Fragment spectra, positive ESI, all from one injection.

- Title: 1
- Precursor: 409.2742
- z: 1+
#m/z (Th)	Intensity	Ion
95.085	102	C7H11+
101.060	65	C5H9O2+
107.086	55	C8H11+
113.096	67	C7H13O+
119.085	73	C9H11+
155.086	89	C12H11+
157.102	183	C12H13+
195.117	100	C15H15+
209.133	79	C16H17+
223.149	101	C17H19+
251.180	64	C19H23+
363.269	170	C26H35O+
391.270	48
409.274	999	C27H37O3+ (precursor)
Result: Tentative composition C27H37O3+. tR 3.5 min.

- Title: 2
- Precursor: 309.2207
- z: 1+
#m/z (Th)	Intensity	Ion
81.070	55	C6H9+
95.086	85	C7H11+
159.117	100	C12H15+
183.117	55	C14H15+
185.133	140	C14H17+
197.133	73	C15H17+
211.149	87	C16H19+
213.164	58	C16H21+
235.149	93	C18H19+
251.180	191	C19H23+
253.195	92	C19H25+
281.226	184	C21H29+
291.212	237	C22H27+
309.221	999	C22H29O+ (precursor)
Result: Ion formula C22H29O+; adduct and structure open. tR 4.0 min.

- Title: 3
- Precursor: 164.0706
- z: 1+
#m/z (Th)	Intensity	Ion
81.070	42	C6H9+
91.054	51	C7H7+
93.070	55	C7H9+
119.086	40
121.101	41
136.076	999	C8H10NO+
137.079	42
147.117	79
164.071	247	C9H10NO2+ (precursor)
Result: Ion formula C9H10NO2+; adduct and structure open. tR 3.3 min.
Ranked candidates for C9H11NO3 [M+H-H2O]+: Tyrosine, NC(Cc1ccc(O)cc1)C(=O)O (0.15); 2-(2-imino-6-oxocyclohexylidene)propanoic acid, CC(C(=O)O)=C1C(=N)CCCC1=O (0.05); CC(=O)c1c(CO)cnc(C)c1O (0.04); 3-Hydroxyphenylalanine, NC(Cc1cccc(O)c1)C(=O)O (0.03); something else (0.73)

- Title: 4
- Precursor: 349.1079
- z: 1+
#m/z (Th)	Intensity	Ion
93.070	15	C7H9+
95.049	12	C6H7O+
95.086	14	C7H11+
105.070	11	C8H9+
119.085	17	C9H11+
147.117	12	C11H15+
229.122	17	C15H17O2+
247.133	35	C15H19O3+
269.115	132	C15H18NaO3+
270.120	12
285.186	16
313.213	13
331.190	20
349.108	999	C16H22NaO5S+ (precursor)
Result: C16H22NaO5S+; most likely C16H22O5S as [M+Na]+. No structure assigned. tR 4.1 min.

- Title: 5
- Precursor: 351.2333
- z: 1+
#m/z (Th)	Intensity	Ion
81.070	334	C6H9+
107.086	308	C8H11+
131.086	305	C10H11+
133.101	326	C10H13+
145.102	327	C11H13+
157.101	923	C12H13+
159.117	605	C12H15+
185.133	346	C14H17+
199.149	297
211.148	802	C16H19+
225.164	320	C17H21+
235.150	323
253.160	327	C18H21O+
335.237	999
Result: Level 4: C24H31O2+. tR 4.6 min.

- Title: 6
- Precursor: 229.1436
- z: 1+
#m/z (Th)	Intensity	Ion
67.055	102	C5H7+
81.070	168	C6H9+
91.054	149	C7H7+
105.070	201	C8H9+
119.086	246	C9H11+
121.101	119	C9H13+
123.117	213	C9H15+
133.101	49	C10H13+
147.117	999	C11H15+
157.101	229	C12H13+
165.128	424	C11H17O+
175.111	200	C12H15O+
193.124	51
229.143	748	C12H21O4+ (precursor)
Result: [M+H]+ of C12H20O4. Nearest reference: FA 12:2;O2; the fit is partial. The places of the oxygens and of any double bond are not determined. tR 3.3 min.

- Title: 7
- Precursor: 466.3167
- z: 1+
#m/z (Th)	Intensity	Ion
85.065	68	C5H9O+
93.070	81	C7H9+
107.086	69	C8H11+
121.039	69
139.050	290
273.147	96
339.232	141	C23H31O2+
349.216	193	C24H29O2+
357.244	89	C23H33O3+
367.227	557	C24H31O3+
385.237	932	C24H33O4+
386.241	90
403.249	999	C24H35O5+
404.252	234
Result: C26H44NO6+; most likely C26H40O6 as [M+NH4]+. No structure assigned. tR 3.9 min.

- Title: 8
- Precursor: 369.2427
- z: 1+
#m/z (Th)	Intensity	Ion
95.085	128	C7H11+
105.070	131	C8H9+
133.101	221	C10H13+
143.086	124	C11H11+
145.101	234	C11H13+
157.102	238	C12H13+
159.117	242	C12H15+
171.117	130	C13H15+
175.111	125	C12H15O+
209.133	149	C16H17+
329.184	191
333.222	153	C24H29O+
351.233	628	C24H31O2+
369.243	999	C24H33O3+ (precursor)
Result: Ion formula C24H33O3+; adduct and structure open. Class: Steroids and steroid derivatives. tR 4.1 min.

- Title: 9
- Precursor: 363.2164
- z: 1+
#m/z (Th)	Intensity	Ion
81.070	64	C6H9+
95.086	112	C7H11+
109.101	66	C8H13+
121.101	67	C9H13+
131.085	80	C10H11+
143.085	81	C11H11+
150.012	64
159.117	63	C12H15+
175.161	57
243.175	76	C17H23O+
345.208	97
363.217	999	C21H31O5+ (precursor)
Result: Ion formula C21H31O5+; adduct and structure open. tR 3.9 min.

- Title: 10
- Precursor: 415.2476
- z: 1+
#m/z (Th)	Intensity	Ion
81.070	87	C6H9+
93.070	114	C7H9+
95.086	139	C7H11+
101.060	99	C5H9O2+
109.102	130	C8H13+
121.102	61	C9H13+
145.102	104	C11H13+
247.171	126	C16H23O2+
255.139	111	C17H19O2+
273.147	310
369.245	129
379.226	191	C25H31O3+
397.237	407	C25H33O4+
415.248	999	C25H35O5+ (precursor)
Result: Ion formula C25H35O5+; adduct and structure open. tR 3.7 min.

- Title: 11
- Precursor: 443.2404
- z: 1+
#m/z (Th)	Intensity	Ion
109.101	23	C8H13+
403.246	24
425.230	344	C24H34NaO5+
426.234	35
443.240	999	C24H36NaO6+ (precursor)
Result: C24H36NaO6+; most likely C24H36O6 as [M+Na]+. No structure assigned. tR 3.9 min.

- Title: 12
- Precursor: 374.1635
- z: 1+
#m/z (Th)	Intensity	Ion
186.104	293	C13H14O+•
241.122	226	C16H17O2+
259.133	921	C16H19O3+
260.134	57
287.149	52	C14H23O6+
293.120	93	C16H21O3S+
321.116	999	C17H21O4S+
322.120	60
374.168	58	C17H28NO6S+ (precursor)
Result: C17H28NO6S+; most likely C17H24O6S as [M+NH4]+. No structure assigned. tR 3.2 min.

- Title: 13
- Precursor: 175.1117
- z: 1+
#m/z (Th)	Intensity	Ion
59.050	96	C3H7O+
79.054	53	C6H7+
81.070	69	C6H9+
88.021	84
91.054	112	C7H7+
105.070	242	C8H9+
119.086	436	C9H11+
129.069	126	C10H9+
131.086	63	C10H11+
133.101	221	C10H13+
147.117	219	C11H15+
151.938	58
157.102	320	C12H13+
175.112	999	C12H15O+ (precursor)
Result: Ion formula C12H15O+; adduct and structure open. Possibly formed in the source. tR 3.4 min.

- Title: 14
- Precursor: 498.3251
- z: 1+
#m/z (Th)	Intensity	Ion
98.060	54	C5H8NO+
107.086	40	C8H11+
108.048	999	C3H10NOS+
166.086	45	C9H12NO2+
380.295	138	C26H38NO+
398.306	414	C26H40NO2+
416.316	157	C26H42NO3+
427.284	182
434.327	406	C26H44NO4+
462.302	245
463.308	43
Result: C27H48NO5S+; most likely C27H47NO5S as [M+H]+. No structure assigned. tR 3.9 min.
Ranked candidates for C27H47NO5S [M+H]+: CC(CCC(=O)NCCS(C)=O)C1CCC2C3C(O)CC4CC(O)CCC4(C)C3CC(O)C12C (0.19); CC(CCC(=O)NCCS(C)=O)C1CCC2C3C(O)C(O)C4CC(O)CCC4(C)C3CCC12C (in silico) (0.11); something else (0.70)

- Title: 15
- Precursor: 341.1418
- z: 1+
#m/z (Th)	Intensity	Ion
81.070	63	C6H9+
99.044	151	C5H7O2+
119.086	70	C9H11+
145.101	142	C11H13+
171.117	76	C13H15+
199.112	163	C14H15O+
199.148	87	C15H19+
213.165	72	C16H21+
215.143	191	C15H19O+
227.074	158	C11H15O3S+
243.138	999	C16H19O2+
261.149	871	C16H21O3+
299.165	60
323.237	275
Result: Ion formula C17H25O5S+; adduct and structure open. Another ion of the same compound would help confirm this. tR 4.4 min.

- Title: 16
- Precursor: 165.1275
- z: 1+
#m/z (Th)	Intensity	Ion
67.055	138	C5H7+
81.070	270	C6H9+
91.054	161	C7H7+
93.070	185	C7H9+
95.086	150	C7H11+
105.070	255	C8H9+
107.086	156	C8H11+
119.086	261	C9H11+
121.101	353	C9H13+
136.076	255
137.080	147
138.091	191
147.117	651	C11H15+
165.128	999	C11H17O+ (precursor)
Result: Ion formula C11H17O+; adduct and structure open. Class: Organooxygen compounds. Possibly formed in the source. tR 3.4 min.

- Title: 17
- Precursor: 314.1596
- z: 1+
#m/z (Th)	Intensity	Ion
55.055	113	C4H7+
83.086	359	C6H11+
126.091	999	C7H12NO+
236.128	180	C13H18NO3+
250.143	41	C14H20NO3+
278.138	117
296.149	102	C15H22NO5+
314.159	122	C15H24NO6+ (precursor)
Result: Ion formula C15H24NO6+; adduct and structure open. Class: Carboxylic acids and derivatives. tR 3.3 min.

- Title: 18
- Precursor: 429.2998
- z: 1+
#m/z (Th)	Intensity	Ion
69.070	226	C5H9+
81.070	216	C6H9+
83.086	150	C6H11+
93.070	208	C7H9+
95.086	196	C7H11+
107.086	180	C8H11+
109.101	225	C8H13+
121.102	130	C9H13+
123.117	157	C9H15+
151.075	132	C9H11O2+
261.148	158	C16H21O3+
263.164	466	C16H23O3+
411.289	321	C27H39O3+
429.301	999	C27H41O4+ (precursor)
Result: Ion formula C27H41O4+; adduct and structure open. tR 3.8 min.

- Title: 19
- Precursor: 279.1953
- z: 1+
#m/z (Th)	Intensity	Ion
80.948	112
81.070	296	C6H9+
95.086	256	C7H11+
107.086	128	C8H11+
121.101	237	C9H13+
133.101	297	C10H13+
159.117	550	C12H15+
173.133	120	C13H17+
215.180	999	C16H23+
221.117	391	C13H17O3+
233.154	113	C15H21O2+
243.174	247	C17H23O+
261.150	148
261.185	535	C17H25O2+
Result: Ion formula C17H27O3+; adduct and structure open. tR 3.8 min.

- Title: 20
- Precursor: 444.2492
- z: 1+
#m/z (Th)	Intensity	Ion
83.086	41	C6H11+
152.070	197	C8H10NO2+
168.102	86	C9H14NO2+
229.134	102	C14H17N2O+
241.133	87	C15H17N2O+
301.155	999	C17H21N2O3+
302.157	43
426.241	91	C24H32N3O4+
444.247	411	C24H34N3O5+ (precursor)
Result: C24H34N3O5+; most likely C24H33N3O5 as [M+H]+. No structure assigned. Class: Tetrapyrroles and derivatives. tR 3.4 min.

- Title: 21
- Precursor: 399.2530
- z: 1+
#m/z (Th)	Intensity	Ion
85.065	68	C5H9O+
101.060	66	C5H9O2+
107.086	161	C8H11+
135.080	62	C9H11O+
145.101	76	C11H13+
173.097	69	C12H13O+
227.143	117	C16H19O+
255.138	113	C17H19O2+
273.148	359	C17H21O3+
353.248	181	C24H33O2+
363.232	214	C25H31O2+
381.243	439	C25H33O3+
382.246	63
399.254	999	C25H35O4+ (precursor)
Result: Ion formula C25H35O4+; adduct and structure open. Class: Prenol lipids. tR 4.2 min.

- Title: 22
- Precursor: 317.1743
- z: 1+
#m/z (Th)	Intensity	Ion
81.070	92	C6H9+
95.086	428	C7H11+
141.091	185	C8H13O2+
149.096	80	C10H13O+
177.091	132	C11H13O2+
189.091	249	C12H13O2+
203.107	593	C13H15O2+
215.143	90	C15H19O+
216.115	91	C14H16O2+•
229.122	131	C15H17O2+
243.138	87	C16H19O2+
271.169	150	C18H23O2+
299.164	234	C19H23O3+
317.175	999	C19H25O4+ (precursor)
Result: Ion formula C19H25O4+; adduct and structure open. tR 4.1 min.

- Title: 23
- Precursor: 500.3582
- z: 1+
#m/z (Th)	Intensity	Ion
81.070	118	C6H9+
95.086	91	C7H11+
109.101	72	C8H13+
135.068	64
185.132	90	C14H17+
211.148	57	C16H19+
253.196	100	C19H25+
276.266	66
393.279	111
411.290	999	C27H39O3+
412.294	92
429.301	886	C27H41O4+
430.302	79
492.842	58
Result: C27H50NO7+; most likely C27H46O7 as [M+NH4]+. No structure assigned. Class: Steroids and steroid derivatives. tR 4.0 min.
Ranked candidates for C27H46O7 [M+NH4]+: CC(CCC(O)C(C)C(=O)O)C1CCC2C3C(O)CC4CC(O)CC(O)C4(C)C3CC(O)C12C (0.09); CC(CCC(O)C(C)C(=O)O)C1CCC2C3C(O)C(O)C4CC(O)CCC4(C)C3CC(O)C12C (0.06); something else (0.85)

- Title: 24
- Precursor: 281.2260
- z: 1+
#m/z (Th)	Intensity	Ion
81.070	39	C6H9+
95.086	46	C7H11+
119.086	42	C9H11+
131.086	40	C10H11+
133.101	41	C10H13+
135.117	39	C10H15+
159.117	50	C12H15+
171.117	106	C13H15+
185.133	206	C14H17+
197.133	84	C15H17+
199.149	104	C15H19+
211.149	107	C16H19+
225.164	113	C17H21+
281.226	999	C21H29+ (precursor)
Result: Ion formula C21H29+; adduct and structure open. tR 4.0 min.

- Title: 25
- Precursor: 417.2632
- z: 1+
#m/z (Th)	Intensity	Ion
81.070	194	C6H9+
93.070	222	C7H9+
95.086	265	C7H11+
107.086	488	C8H11+
135.081	252	C9H11O+
145.101	222	C11H13+
197.133	197	C15H17+
241.123	240
273.149	259
353.248	310	C24H33O2+
363.232	460	C25H31O2+
381.243	999	C25H33O3+
399.253	919	C25H35O4+
417.265	677	C25H37O5+ (precursor)
Result: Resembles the [M+H-H2O]+ spectrum of Gitoxigenin (CC12CCC(O)CC1CCC1C2CCC2(C)C(C3=CC(=O)OC3)C(O)CC12O, m/z 373.2373); the precursor differs by +C2H4O. 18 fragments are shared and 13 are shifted. Ion formula C25H37O5+. The scaffold is a hypothesis. tR 4.2 min.

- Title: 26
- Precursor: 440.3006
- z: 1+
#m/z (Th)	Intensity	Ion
95.086	83	C7H11+
107.086	150	C8H11+
119.086	168	C9H11+
209.133	290	C16H17+
223.150	146
227.144	232	C16H19O+
285.186	151
315.210	248
333.222	481
351.232	999	C24H31O2+
369.243	463	C24H33O3+
387.253	659	C24H35O4+
388.259	144
405.264	329	C24H37O5+
Result: C24H42NO6+; most likely C24H38O6 as [M+NH4]+. No structure assigned. Class: Steroids and steroid derivatives. tR 4.0 min.
Ranked candidates for C24H38O6 [M+NH4]+: CC(CCC(=O)O)C1CCC2C3C(=O)C(O)C4CC(O)CCC4(C)C3CC(O)C12C (0.15); CC(CCC(=O)O)C1CCC2C3C(O)CC4CC(=O)C(O)CC4(C)C3CC(O)C12C (0.03); something else (0.82)

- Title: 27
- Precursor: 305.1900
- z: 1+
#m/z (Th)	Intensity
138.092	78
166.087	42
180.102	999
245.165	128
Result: Not annotated. tR 3.7 min.

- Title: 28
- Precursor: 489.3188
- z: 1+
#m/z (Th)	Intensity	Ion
80.948	87
81.070	25	C6H9+
82.074	20
95.085	21	C7H11+
107.086	22	C8H11+
109.101	21	C8H13+
143.010	20	C7H4NaO2+
180.102	35
447.273	36	C24H40NaO6+
448.278	40
471.309	101	C27H44NaO5+
489.320	999	C27H46NaO6+ (precursor)
Result: C27H46NaO6+; most likely C27H46O6 as [M+Na]+. No structure assigned. tR 4.3 min.

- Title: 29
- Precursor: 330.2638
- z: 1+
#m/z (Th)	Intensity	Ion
58.066	135	C3H8N+
69.070	19	C5H9+
81.070	27	C6H9+
95.086	26	C7H11+
104.071	212	C4H10NO2+
109.101	26	C8H13+
121.101	22	C9H13+
133.101	20	C10H13+
267.175	21
285.187	27
312.253	452	C18H34NO3+
313.180	21
313.255	27
330.264	999	C18H36NO4+ (precursor)
Result: Ion formula C18H36NO4+; adduct and structure open. Class: Carboxylic acids and derivatives. tR 4.2 min.
Ranked candidates for C18H35NO4 [M+H]+: C[N+](C)(CCCCCCCCCCCCCC(=O)O)CC(=O)[O-] (in silico) (0.12); something else (0.88)

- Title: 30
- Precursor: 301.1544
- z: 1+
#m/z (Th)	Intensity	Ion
124.076	105	C7H10NO+
135.068	48
148.076	999	C9H10NO+
149.083	42
241.097	133	C14H13N2O2+
255.113	151	C15H15N2O2+
255.211	113
273.159	164	C16H21N2O2+
301.151	82
Result: Ion formula C17H21N2O3+; adduct and structure open. tR 3.5 min.

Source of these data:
Organism or sample type: Rattus norvegicus
MS platform: Q Exactive
Preparation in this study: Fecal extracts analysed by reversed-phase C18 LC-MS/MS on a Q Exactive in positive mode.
Sample: setting: chronic disruption of rhythms; treatment: prebiotic diet; material: feces
Project: ONR Primary - Rat - fecal
Tags: ONR, Stool, metabolomics, sleep, GNPS
